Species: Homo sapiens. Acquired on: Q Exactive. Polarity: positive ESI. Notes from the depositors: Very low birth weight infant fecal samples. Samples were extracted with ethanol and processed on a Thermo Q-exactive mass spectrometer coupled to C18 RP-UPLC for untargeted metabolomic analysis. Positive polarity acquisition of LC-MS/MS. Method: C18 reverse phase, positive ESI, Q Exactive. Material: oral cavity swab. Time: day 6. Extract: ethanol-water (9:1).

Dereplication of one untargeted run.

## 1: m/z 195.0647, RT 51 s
• 58.066,0.197
• 79.054,0.105 C6H7+
• 89.060,0.127
• 107.049,0.289 C7H7O+ (C3H4O3 lost)
• 107.086,0.079 C8H11+ (C2O4 lost)
• 111.044,0.071 C6H7O2+ (C4H4O2 lost)
• 113.964,0.091
• 121.065,0.113 C8H9O+ (C2H2O3 lost)
• 125.060,0.137 C7H9O2+ (C3H2O2 lost)
• 133.028,0.242 C8H5O2+ (C2H6O2 lost)
• 135.044,1.000 C8H7O2+ (C2H4O2 lost)
• 135.080,0.162
• 136.048,0.080
• 137.060,0.094 C8H9O2+ (C2H2O2 lost)
• 138.066,0.111
• 149.060,0.227 C9H9O2+ (CH2O2 lost)
• 149.096,0.079
• 150.031,0.164 C8H6O3+•
• 150.055,0.121
• 151.039,0.179 C8H7O3+ (C2H4O lost)
• 153.055,0.191 C8H9O3+ (C2H2O lost)
• 163.039,0.108 C9H7O3+ (CH4O lost)
• 165.055,0.674 C9H9O3+ (CH2O lost)
• 166.058,0.078
• 167.070,0.071 C9H11O3+ (CO lost)
• 177.055,0.193 C10H9O3+ (H2O lost)
• 178.049,0.158
• 195.065,0.178 C10H11O4+ (precursor)
Interpretation: The ion is C10H11O4+. Confidence 1.00.

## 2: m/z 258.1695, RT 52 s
• 57.070,0.028 C4H9+
• 58.066,0.932 C3H8N+
• 59.069,0.036
• 70.065,0.033
• 81.070,0.107 C6H9+
• 84.081,0.054 C5H10N+
• 95.049,0.038
• 95.085,0.033 C7H11+
• 97.065,0.033
• 99.044,0.038 C5H7O2+
• 101.023,0.025 C4H5O3+
• 109.065,0.038
• 121.065,0.035
• 123.080,0.026
• 123.117,0.305 C9H15+
• 124.120,0.041
• 135.081,0.028
• 140.068,0.197
• 140.143,0.037 C9H18N+
• 171.113,0.103
• 205.085,0.025
• 223.097,0.024
• 258.170,1.000 C13H24NO4+ (precursor)
Interpretation: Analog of 2,2,6,6-Tetramethyl-4-piperidinyl methacrylate (C=C(C)C(=O)OC1CC(C)(C)NC(C)(C)C1); mass difference +31.9898, +O2. 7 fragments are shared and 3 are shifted. Likely C13H23NO4, observed as [M+H]+. Treat the relationship as a lead only.

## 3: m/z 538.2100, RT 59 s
• 85.029,0.083 C4H5O2+
• 97.028,0.064 C5H5O2+
• 103.039,0.215 C4H7O3+
• 127.039,0.336 C6H7O3+
• 137.060,0.317 C8H9O2+
• 145.050,0.114 C6H9O4+
• 163.061,0.053 C6H11O5+
• 165.055,0.401 C9H9O3+
• 197.081,1.000 C10H13O4+
• 198.084,0.087
• 303.086,0.457
• 337.104,0.070
• 398.744,0.056
Interpretation: Likely formula C22H32O14 ([M+NH4]+, ion C22H36NO14+). Confidence 0.99.

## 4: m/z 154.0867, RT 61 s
• 56.965,0.079
• 67.055,0.267 C5H7+ (C3H5NO2 lost)
• 69.070,0.081 C5H9+ (C3H3NO2 lost)
• 71.049,0.154 C4H7O+ (C4H5NO lost)
• 79.054,0.143 C6H7+ (C2H5NO2 lost)
• 81.070,0.194 C6H9+ (C2H3NO2 lost)
• 85.065,0.137 C5H9O+ (C3H3NO lost)
• 87.044,0.231 C4H7O2+ (C4H5N lost)
• 91.054,0.089 C7H7+ (CH5NO2 lost)
• 93.070,0.313 C7H9+ (CH3NO2 lost)
• 94.065,0.620 C6H8N+ (C2H4O2 lost)
• 95.049,0.367 C6H7O+ (C2H5NO lost)
• 95.086,0.442 C7H11+ (CHNO2 lost)
• 97.065,0.668 C6H9O+ (C2H3NO lost)
• 99.044,0.460 C5H7O2+ (C3H5N lost)
• 107.086,0.132
• 109.065,0.323 C7H9O+ (CH3NO lost)
• 109.101,0.263
• 111.044,0.162 C6H7O2+ (C2H5N lost)
• 111.081,0.169 C7H11O+ (HNCO lost)
• 112.076,1.000 C6H10NO+ (C2H2O lost)
• 113.060,0.086 C6H9O2+ (C2H3N lost)
• 113.964,0.153
• 114.091,0.121
• 136.076,0.101 C8H10NO+ (H2O lost)
• 137.060,0.105 C8H9O2+ (NH3 lost)
• 137.096,0.176
• 154.086,0.412 C8H12NO2+ (precursor)
Interpretation: The ion is C8H12NO2+. Confidence 0.99.

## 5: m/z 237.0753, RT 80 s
• 59.050,0.036
• 83.049,0.039
• 85.065,0.034
• 87.044,0.230 C4H7O2+
• 95.049,0.093 C6H7O+
• 95.086,0.045
• 99.044,0.182 C5H7O2+
• 107.086,0.106 C8H11+
• 125.097,0.181
• 131.050,0.136 C9H7O+
• 137.060,0.035
• 143.107,0.117
• 149.060,0.042 C9H9O2+ (C3H4O3 lost)
• 149.096,0.045 C10H13O+ (C2O4 lost)
• 151.039,1.000 C8H7O3+ (C4H6O2 lost)
• 152.043,0.087
• 155.107,0.108
• 163.075,0.158 C10H11O2+ (C2H2O3 lost)
• 177.092,0.039
• 187.039,0.108 C11H7O3+ (CH6O2 lost)
• 191.071,0.236 C11H11O3+ (CH2O2 lost)
• 191.107,0.050
• 201.113,0.044
• 213.924,0.045
• 219.066,0.350 C12H11O4+ (H2O lost)
• 220.068,0.047
• 221.081,0.112
• 237.074,0.283 C12H13O5+ (precursor)
Interpretation: Likely formula C12H12O5 ([M+H]+, ion C12H13O5+). Confidence 0.71.

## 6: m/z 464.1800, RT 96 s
• 73.029,0.031
• 85.029,0.620 C4H5O2+
• 97.029,0.237 C5H5O2+
• 99.044,0.160 C5H7O2+
• 103.039,0.720 C4H7O3+
• 107.049,0.039
• 109.029,0.217 C6H5O2+
• 123.044,0.103 C7H7O2+
• 127.039,1.000 C6H7O3+
• 128.043,0.032
• 145.050,0.749 C6H9O4+
• 163.039,0.046 C9H7O3+
• 163.060,0.283 C6H11O5+
• 165.055,0.032
• 169.049,0.096 C8H9O4+
• 181.050,0.036
• 187.060,0.054 C8H11O5+
• 201.089,0.038
• 203.069,0.038
• 205.047,0.107
• 205.071,0.035
• 207.065,0.188 C11H11O4+
• 231.065,0.193 C13H11O4+
• 247.082,0.107 C10H15O7+
• 249.075,0.271 C13H13O5+
• 251.125,0.055
• 315.087,0.039
• 447.347,0.040
Interpretation: Likely formula C19H26O12 ([M+NH4]+, ion C19H30NO12+). Confidence 0.96.
Chance of each structure for C19H26O12 [M+NH4]+: COc1cc(OC2OC(COC(=O)CC(C)(O)CC(=O)O)C(O)C(O)C2O)ccc1O 0.14 | not listed 0.86

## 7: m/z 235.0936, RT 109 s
• 87.044,0.095 C4H7O2+
• 93.070,0.104 C7H9+
• 95.049,0.082 C6H7O+
• 99.044,0.122 C5H7O2+
• 105.070,0.098 C8H9+
• 107.086,0.091 C8H11+
• 109.065,0.084 C7H9O+
• 121.101,0.118 C9H13+
• 123.081,0.131
• 133.065,0.103 C9H9O+
• 135.081,0.166 C9H11O+
• 147.080,0.079 C10H11O+ (CH5NaO3 lost)
• 150.062,0.086
• 150.128,0.103
• 151.039,0.261 C8H7O3+ (C3H9NaO lost)
• 153.091,0.280 C9H13O2+ (C2H3NaO2 lost)
• 159.067,0.108
• 159.081,0.140 C11H11O+ (H5NaO3 lost)
• 161.060,0.135 C10H9O2+ (CH7NaO2 lost)
• 161.097,0.082 C11H13O+ (H3NaO3 lost)
• 171.102,0.127 C9H15O3+ (C2HNaO lost)
• 175.075,0.129 C11H11O2+ (H5NaO2 lost)
• 181.122,0.079
• 183.102,0.131 C10H15O3+ (CHNaO lost)
• 187.076,0.191
• 189.091,0.082
• 217.086,0.078
• 235.095,1.000 C11H16NaO4+ (precursor)
Interpretation: The ion is C11H16NaO4+. This ion alone may not settle the call. Confidence 0.96.

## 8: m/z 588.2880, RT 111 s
• 85.029,0.182 C4H5O2+
• 107.085,0.096 C8H11+
• 121.101,0.172 C9H13+
• 153.091,0.109 C9H13O2+
• 161.060,0.354 C10H9O2+
• 163.075,0.101 C10H11O2+
• 163.112,0.426 C11H15O+
• 167.071,0.446 C9H11O3+
• 177.055,0.087 C10H9O3+
• 181.086,0.186 C10H13O3+
• 181.122,0.787 C11H17O2+
• 182.126,0.075
• 189.091,0.569 C12H13O2+
• 191.070,0.120 C11H11O3+
• 191.107,0.233 C12H15O2+
• 207.102,0.971 C12H15O3+
• 208.106,0.128
• 209.082,0.157 C11H13O4+
• 209.117,0.438 C12H17O3+
• 227.128,1.000 C12H19O4+
• 228.131,0.114
• 229.144,0.155 C12H21O4+
• 245.138,0.570 C12H21O5+
• 249.112,0.089 C14H17O4+
• 263.149,0.747 C12H23O6+
• 264.153,0.102
• 361.165,0.191
• 447.347,0.095
Interpretation: The ion is C24H46NO15+. Confidence 0.93.

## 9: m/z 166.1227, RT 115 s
• 56.965,0.055
• 67.055,0.027 C5H7+ (C5H9NO lost)
• 71.049,0.029 C4H7O+ (C6H9N lost)
• 79.054,0.060 C6H7+ (C4H9NO lost)
• 81.070,0.085 C6H9+ (C4H7NO lost)
• 84.960,0.075
• 85.065,0.074 C5H9O+ (C5H7N lost)
• 91.054,0.037 C7H7+ (C3H9NO lost)
• 93.070,0.074 C7H9+ (C3H7NO lost)
• 95.049,0.043 C6H7O+ (C4H9N lost)
• 95.086,0.051 C7H11+ (C3H5NO lost)
• 105.070,0.036 C8H9+ (C2H7NO lost)
• 107.049,0.081 C7H7O+ (C3H9N lost)
• 107.086,0.131 C8H11+ (C2H5NO lost)
• 109.053,0.037 C6H7NO+•
• 109.065,0.165 C7H9O+ (C3H7N lost)
• 119.086,0.043 C9H11+ (CH5NO lost)
• 121.065,0.030 C8H9O+ (C2H7N lost)
• 121.101,0.190 C9H13+ (CH3NO lost)
• 123.081,0.085
• 125.096,0.046 C8H13O+ (C2H3N lost)
• 131.086,0.041 C10H11+ (H2O + NH3 lost)
• 137.096,0.026 C9H13O+ (CH3N lost)
• 139.112,0.032 C9H15O+ (HCN lost)
• 147.080,0.029
• 149.096,0.071 C10H13O+ (NH3 lost)
• 161.012,0.043
• 166.123,1.000 C10H16NO+ (precursor)
Interpretation: The ion is C10H16NO+. Confidence 1.00.

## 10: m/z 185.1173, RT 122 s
• 69.070,0.073 C5H9+
• 71.049,0.072 C4H7O+
• 79.055,0.096 C6H7+
• 81.070,0.171 C6H9+
• 85.065,0.057
• 93.070,0.165 C7H9+ (C3H8O3 lost)
• 95.086,0.122 C7H11+ (C3H6O3 lost)
• 97.065,0.087 C6H9O+ (C4H8O2 lost)
• 101.060,0.086 C5H9O2+ (C5H8O lost)
• 105.070,0.094 C8H9+ (C2H8O3 lost)
• 107.086,1.000 C8H11+ (C2H6O3 lost)
• 108.089,0.093
• 109.065,0.375 C7H9O+ (C3H8O2 lost)
• 111.044,0.065 C6H7O2+ (C4H10O lost)
• 111.081,0.063 C7H11O+ (C3H6O2 lost)
• 115.039,0.271
• 121.101,0.518 C9H13+ (CH2O2 + H2O lost)
• 123.117,0.155 C9H15+ (CH2O3 lost)
• 125.060,0.081 C7H9O2+ (C3H8O lost)
• 125.096,0.126 C8H13O+ (C2H4O2 lost)
• 131.086,0.110 C10H11+ (3 H2O lost)
• 139.112,0.175 C9H15O+ (CH2O2 lost)
• 143.034,0.276
• 149.096,0.725 C10H13O+ (2 H2O lost)
• 150.100,0.087
• 153.018,0.159
• 167.107,0.766 C10H15O2+ (H2O lost)
• 168.111,0.095
Interpretation: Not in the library, but it fragments like Loliolide (CC1(C)CC(O)CC2(C)OC(=O)C=C12) offset by -12.0000 = -C. 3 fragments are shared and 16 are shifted. Formula C10H16O3, [M+H]+. The formula is firmer than the structure.

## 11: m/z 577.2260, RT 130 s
• 85.028,0.044 C4H5O2+
• 89.060,0.045 C4H9O2+
• 125.060,0.038
• 151.039,1.000 C8H7O3+
• 152.042,0.070
• 167.070,0.033
• 169.050,0.101 C8H9O4+
• 189.053,0.035
• 243.084,0.032
• 259.047,0.052
• 260.046,0.031
• 261.042,0.032
• 267.157,0.093 C13H24NaO4+
• 268.159,0.027
• 286.050,0.055
• 293.138,0.035
• 295.081,0.038
• 304.060,0.036
• 313.093,0.058 C14H17O8+
• 315.072,0.034
• 316.061,0.171
• 333.129,0.035
• 577.226,0.793 C27H38NaO12+ (precursor)
Interpretation: Likely formula C27H38O12 ([M+Na]+, ion C27H38NaO12+). Confidence 0.96.
Chance of each structure for C27H38O12 [M+Na]+: Ssioriside, COc1cc(CC(CO)C(COC2OCC(O)C(O)C2O)Cc2cc(OC)c(O)c(OC)c2)cc(OC)c1O 0.33 | not listed 0.67

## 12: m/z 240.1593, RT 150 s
• 58.066,0.664
• 71.049,0.261 C4H7O+
• 81.070,0.380 C6H9+
• 87.044,0.251 C4H7O2+
• 93.070,0.256 C7H9+
• 95.049,0.237 C6H7O+
• 95.086,0.286 C7H11+
• 97.065,0.212 C6H9O+
• 99.044,0.349 C5H7O2+
• 107.086,0.343 C8H11+
• 109.065,0.265 C7H9O+
• 109.101,0.216 C8H13+
• 111.080,0.201 C7H11O+
• 119.085,0.203 C9H11+
• 121.101,0.210 C9H13+
• 123.080,0.284
• 123.117,0.448 C9H15+
• 125.096,0.458 C8H13O+
• 133.101,0.277 C10H13+
• 137.096,0.311 C9H13O+
• 141.091,0.258 C8H13O2+ (C5H9NO lost)
• 153.091,0.258 C9H13O2+ (C4H9NO lost)
• 154.123,0.711 C9H16NO+ (C4H6O2 lost)
• 193.158,0.247
• 194.153,0.335 C12H20NO+ (CH2O2 lost)
• 221.153,0.319
• 222.149,1.000 C13H20NO2+ (H2O lost)
• 240.159,0.599 C13H22NO3+ (precursor)
Interpretation: The ion is C13H22NO3+. Confidence 0.99.

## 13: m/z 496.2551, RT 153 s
• 85.029,0.055 C4H5O2+
• 107.049,0.641 C7H7O+
• 108.053,0.043
• 123.044,1.000 C7H7O2+
• 124.048,0.074
• 133.065,0.061 C9H9O+
• 147.081,0.098 C10H11O+
• 149.060,0.046 C9H9O2+
• 163.075,0.037
• 187.112,0.083 C13H15O+
• 189.128,0.258 C13H17O+
• 190.131,0.037
• 205.123,0.069 C13H17O2+
• 281.154,0.027
• 299.164,0.513 C19H23O3+
• 300.167,0.102
• 447.348,0.025
Interpretation: Likely formula C25H34O9 ([M+NH4]+, ion C25H38NO9+). Confidence 0.89.

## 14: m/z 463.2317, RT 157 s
• 85.029,0.052 C4H5O2+
• 107.049,1.000 C7H7O+
• 108.053,0.062
• 121.065,0.059 C8H9O+
• 125.096,0.050
• 131.049,0.276 C9H7O+
• 133.065,0.157 C9H9O+
• 145.065,0.071 C10H9O+
• 147.081,0.154 C10H11O+
• 157.065,0.049 C11H9O+
• 159.081,0.084 C11H11O+
• 171.081,0.059 C12H11O+
• 173.060,0.262 C11H9O2+
• 173.096,0.136 C12H13O+
• 185.096,0.037 C13H13O+
• 187.112,0.241 C13H15O+
• 189.127,0.124 C13H17O+
• 197.060,0.064 C13H9O2+
• 213.128,0.104 C15H17O+
• 245.138,0.049
• 283.169,0.058 C19H23O2+
• 307.169,0.185
• 308.172,0.045
• 319.169,0.046 C22H23O2+
• 331.169,0.044
• 349.180,0.141 C23H25O3+
• 350.184,0.037
• 373.180,0.057 C25H25O3+ (H10O5 lost)
Interpretation: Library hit: 2-[1,7-bis(4-hydroxyphenyl)heptan-3-yloxy]-6-(hydroxymethyl)oxane-3,4,5-triol; C25H34O8; [M+H]+; OCC1OC(OC(CCCCc2ccc(O)cc2)CCc2ccc(O)cc2)C(O)C(O)C1O. Regioisomers cannot be ruled out by MS2. Belongs to Phenylpropanoids and polyketides > Diarylheptanoids.

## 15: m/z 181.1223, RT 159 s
• 55.055,0.274 C4H7+
• 67.055,0.275 C5H7+
• 69.070,0.192 C5H9+
• 79.055,0.469 C6H7+
• 81.070,0.376 C6H9+
• 83.086,0.171
• 93.070,0.772 C7H9+ (C4H8O2 lost)
• 95.049,0.764 C6H7O+ (C5H10O lost)
• 95.086,0.796 C7H11+ (C4H6O2 lost)
• 97.065,0.146 C6H9O+ (C5H8O lost)
• 99.044,0.158
• 105.034,0.137
• 107.049,0.194 C7H7O+ (C4H10O lost)
• 107.086,0.613 C8H11+ (C3H6O2 lost)
• 117.070,0.167 C9H9+ (C2H8O2 lost)
• 119.086,0.199 C9H11+ (C2H6O2 lost)
• 121.065,0.206 C8H9O+ (C3H8O lost)
• 121.101,0.773 C9H13+ (C2H4O2 lost)
• 123.044,0.135
• 123.081,0.267
• 125.023,0.154
• 135.081,0.291
• 135.117,0.836 C10H15+ (CH2O2 lost)
• 145.101,0.473 C11H13+ (2 H2O lost)
• 163.076,0.331
• 163.112,1.000 C11H15O+ (H2O lost)
• 164.116,0.130
• 181.122,0.411 C11H17O2+ (precursor)
Interpretation: Level 3: C11H16O2 | [M+H]+ | Dihydroactinidiolide or isomer | CC1(C)CCCC2(C)OC(=O)C=C12. (Benzofurans)

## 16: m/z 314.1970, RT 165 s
• 69.034,0.098 C4H5O+
• 71.049,0.132 C4H7O+
• 81.070,0.136 C6H9+
• 93.070,0.143 C7H9+
• 95.049,0.086 C6H7O+
• 95.086,0.168 C7H11+
• 97.065,0.086 C6H9O+
• 97.101,0.082 C7H13+
• 99.044,0.092 C5H7O2+
• 105.034,0.152 C7H5O+
• 105.070,0.090 C8H9+
• 107.086,0.245 C8H11+
• 109.065,0.095 C7H9O+
• 121.101,0.141 C9H13+
• 123.080,0.085
• 125.060,0.189 C7H9O2+
• 125.096,0.510 C8H13O+
• 127.112,0.147 C8H15O+
• 143.107,0.091 C8H15O2+
• 149.060,1.000 C9H9O2+
• 155.107,0.098 C9H15O2+
• 163.112,0.120 C11H15O+
• 181.122,0.092 C11H17O2+
• 191.107,0.116
• 209.117,0.799 C12H17O3+
• 210.121,0.138
• 277.180,0.086
• 295.190,0.125
Interpretation: The ion is C16H28NO5+. This ion alone may not settle the call. Confidence 0.91.

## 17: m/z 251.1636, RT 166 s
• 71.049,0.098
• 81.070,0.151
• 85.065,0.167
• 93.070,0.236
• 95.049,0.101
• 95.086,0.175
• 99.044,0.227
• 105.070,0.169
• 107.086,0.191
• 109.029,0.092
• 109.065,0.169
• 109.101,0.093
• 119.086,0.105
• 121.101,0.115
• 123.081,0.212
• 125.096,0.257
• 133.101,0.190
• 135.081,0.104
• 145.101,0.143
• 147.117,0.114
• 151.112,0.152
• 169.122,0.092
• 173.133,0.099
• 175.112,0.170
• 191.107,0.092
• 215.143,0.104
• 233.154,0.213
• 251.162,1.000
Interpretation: Unassigned.

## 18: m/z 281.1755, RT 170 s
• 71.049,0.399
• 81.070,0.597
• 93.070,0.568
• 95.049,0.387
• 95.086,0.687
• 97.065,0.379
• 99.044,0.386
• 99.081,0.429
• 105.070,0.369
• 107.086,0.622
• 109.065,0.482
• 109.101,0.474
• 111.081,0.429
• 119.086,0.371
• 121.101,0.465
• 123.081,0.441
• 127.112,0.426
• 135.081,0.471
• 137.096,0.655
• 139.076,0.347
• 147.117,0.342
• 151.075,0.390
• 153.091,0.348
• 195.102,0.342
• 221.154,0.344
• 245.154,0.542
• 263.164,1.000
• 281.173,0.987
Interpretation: Unknown.

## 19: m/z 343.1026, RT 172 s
• 59.050,0.163 C3H7O+
• 69.034,0.029
• 71.049,0.031
• 81.034,0.046 C5H5O+
• 81.070,0.027
• 85.029,0.055 C4H5O2+
• 93.070,0.039
• 95.049,0.031
• 95.086,0.032
• 99.044,0.073 C5H7O2+
• 105.034,0.049 C7H5O+
• 107.086,0.039
• 109.028,0.026
• 109.065,0.026
• 109.101,0.024
• 123.081,0.032
• 125.096,0.037
• 133.101,0.023
• 140.047,0.078
• 155.071,0.071 C8H11O3+
• 155.107,0.023
• 163.076,0.066 C10H11O2+
• 181.050,1.000 C9H9O4+
• 182.053,0.107
• 199.060,0.037
• 223.133,0.030
• 291.195,0.033
• 309.206,0.033
Interpretation: Likely formula C15H18O9 ([M+H]+, ion C15H19O9+). Confidence 0.84.

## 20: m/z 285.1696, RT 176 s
• 59.050,0.292 C3H7O+
• 79.054,0.149 C6H7+
• 81.034,0.957 C5H5O+
• 81.070,0.303 C6H9+
• 83.086,0.512 C6H11+
• 85.029,0.213 C4H5O2+
• 91.054,0.168 C7H7+
• 93.070,0.206 C7H9+
• 95.049,0.392 C6H7O+
• 95.086,0.203 C7H11+
• 97.065,0.145 C6H9O+
• 105.034,0.227 C7H5O+
• 105.070,0.215 C8H9+
• 107.086,0.193 C8H11+
• 111.081,0.325 C7H11O+
• 119.086,0.244 C9H11+
• 121.101,0.229 C9H13+
• 125.096,0.186 C8H13O+
• 133.101,0.175 C10H13+
• 147.117,0.287 C11H15+
• 149.060,0.830 C9H9O2+
• 157.102,0.238 C12H13+
• 163.076,0.566
• 175.112,0.347 C12H15O+
• 193.123,1.000 C12H17O2+ (C3H8O3 lost)
• 211.133,0.414 C12H19O3+ (C3H6O2 lost)
• 267.159,0.260 C15H23O4+ (H2O lost)
• 285.170,0.373 C15H25O5+ (precursor)
Interpretation: The ion is C15H25O5+. Confidence 1.00.

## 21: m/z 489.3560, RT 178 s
• 67.055,0.161 C5H7+
• 79.054,0.130 C6H7+
• 81.070,0.156 C6H9+
• 83.049,0.106 C5H7O+
• 83.086,0.127 C6H11+
• 93.070,0.133 C7H9+
• 97.101,0.341 C7H13+
• 107.049,0.232 C7H7O+
• 107.086,0.225 C8H11+
• 109.101,0.120 C8H13+
• 111.044,0.142 C6H7O2+
• 121.101,0.161 C9H13+
• 125.096,0.535 C8H13O+
• 135.117,0.230 C10H15+
• 145.101,0.209 C11H13+
• 153.128,0.105 C10H17O+
• 163.112,0.506 C11H15O+
• 173.096,0.198 C12H13O+
• 181.122,0.196 C11H17O2+
• 189.112,0.321 C9H17O4+
• 191.107,0.248 C12H15O2+
• 209.118,0.110 C12H17O3+
• 227.128,1.000 C12H19O4+
• 228.131,0.119
• 245.138,0.221 C12H21O5+
• 265.143,0.533 C15H21O4+
• 283.154,0.295 C15H23O5+
• 471.259,0.165
Interpretation: The ion is C30H49O5+. Confidence 0.94.

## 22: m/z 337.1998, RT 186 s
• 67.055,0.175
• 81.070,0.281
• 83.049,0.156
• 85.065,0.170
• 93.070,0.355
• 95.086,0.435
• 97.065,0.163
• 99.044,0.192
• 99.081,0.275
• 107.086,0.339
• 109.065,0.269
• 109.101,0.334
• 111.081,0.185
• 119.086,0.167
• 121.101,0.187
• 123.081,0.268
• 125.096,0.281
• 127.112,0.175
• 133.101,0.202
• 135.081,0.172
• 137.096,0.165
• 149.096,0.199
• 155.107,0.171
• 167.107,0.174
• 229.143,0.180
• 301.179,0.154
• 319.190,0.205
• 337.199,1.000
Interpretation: Unknown.
